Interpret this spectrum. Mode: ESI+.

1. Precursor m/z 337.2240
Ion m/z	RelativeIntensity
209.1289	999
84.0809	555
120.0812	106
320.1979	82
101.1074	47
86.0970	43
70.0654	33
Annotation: C17H29N4O3+ fits the precursor and fragments; [M+H]+ of C17H28N4O3. Structure not assigned. RT 119 s.
Assigned peaks: 320.1979 = C17H26N3O3+; 209.1289 = C11H17N2O2+; 120.0812 = C8H10N+; 101.1074 = C5H13N2+; 86.0970 = C5H12N+; 84.0809 = C5H10N+

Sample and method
Organism: Burkholderia cenocepacia
Acquired on: impact II
Time: 24 h
Extract: C18 solid-phase extraction
Treatment: vehicle (DMSO)
Medium: SCFM2
Strain: K56-2
Title: Burkholderia trimethoprim SCFM2vsLB
